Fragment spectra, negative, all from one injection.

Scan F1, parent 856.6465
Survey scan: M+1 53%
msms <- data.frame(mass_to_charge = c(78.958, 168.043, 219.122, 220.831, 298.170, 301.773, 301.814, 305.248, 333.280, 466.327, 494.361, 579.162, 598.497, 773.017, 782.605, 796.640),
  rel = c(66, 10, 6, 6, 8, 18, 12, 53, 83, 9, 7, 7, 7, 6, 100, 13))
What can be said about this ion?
Ion C48H91NO9P-, likely [M+CH3COO]- of C46H88NO7P; structure open. Confidence 0.96. Observed at 6.6 min. Collision energy 40.
Peak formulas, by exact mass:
  782.605: C45H85NO7P- loss of C3H6O2
  598.497: C35H69NO4P-
  494.361: C25H53NO6P-
  333.280: C22H37O2-
  305.248: C20H33O2-
  168.043: C4H11NO4P-

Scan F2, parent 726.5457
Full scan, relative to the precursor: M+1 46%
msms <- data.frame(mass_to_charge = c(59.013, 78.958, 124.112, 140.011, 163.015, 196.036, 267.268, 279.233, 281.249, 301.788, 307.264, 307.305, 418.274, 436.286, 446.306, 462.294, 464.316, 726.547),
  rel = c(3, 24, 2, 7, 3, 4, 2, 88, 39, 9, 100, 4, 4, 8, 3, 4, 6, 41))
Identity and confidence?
Ion C41H77NO7P-, likely [M-H]- of C41H78NO7P; structure open. Confidence 0.98. Observed at 6.6 min. Collision energy 40.
Peak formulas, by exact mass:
  726.547: C41H77NO7P- (precursor)
  307.264: C20H35O2-
  281.249: C18H33O2-
  279.233: C18H31O2-
  140.011: C2H7NO4P-

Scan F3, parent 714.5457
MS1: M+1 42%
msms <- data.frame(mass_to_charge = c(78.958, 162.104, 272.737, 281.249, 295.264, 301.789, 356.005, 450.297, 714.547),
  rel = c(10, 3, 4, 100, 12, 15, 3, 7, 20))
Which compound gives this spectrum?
Ion C40H77NO7P-, likely [M-H]- of C40H78NO7P; structure open. Class: Glycerophospholipids. Confidence 0.98. Observed at 6.6 min. Collision energy 40.
Peak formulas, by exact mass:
  714.547: C40H77NO7P- (precursor)
  295.264: C19H35O2-
  281.249: C18H33O2-

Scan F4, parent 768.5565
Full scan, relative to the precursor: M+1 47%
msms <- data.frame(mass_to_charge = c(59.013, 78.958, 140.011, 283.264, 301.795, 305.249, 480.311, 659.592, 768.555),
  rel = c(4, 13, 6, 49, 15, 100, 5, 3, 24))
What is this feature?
Fragments are those of a phosphatidylethanolamine. Mass fits PE 18:0_20:3, C43H80NO8P, as [M-H]-. Observed at 6.7 min. Collision energy 40.
Peak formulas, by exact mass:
  768.555: C43H79NO8P- (precursor)
  305.249: C20H33O2-
  283.264: C18H35O2-
  140.011: C2H7NO4P-
  78.958: O3P-

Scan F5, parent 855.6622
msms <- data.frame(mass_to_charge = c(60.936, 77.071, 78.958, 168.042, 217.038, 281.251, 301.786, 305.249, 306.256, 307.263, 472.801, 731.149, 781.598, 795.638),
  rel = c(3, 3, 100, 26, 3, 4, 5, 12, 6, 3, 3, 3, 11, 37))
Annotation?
SM 42:3;O2, C47H91N2O6P, [M+HCOO]-; sphingomyelin by its class-specific fragments. Observed at 6.7 min. Collision energy 40.
Peak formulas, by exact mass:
  795.638: C46H88N2O6P- loss of C2H4O2
  781.598: C45H84NO7P-•
  305.249: C20H33O2-
  168.042: C4H11NO4P-

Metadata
Source: Homo sapiens
Instrument: Thermo Q Exactive HF hybrid Orbitrap
This injection: strain: A549; treatment: mock infection (DMEM only); time: 4 days; material: A549 cells
Title: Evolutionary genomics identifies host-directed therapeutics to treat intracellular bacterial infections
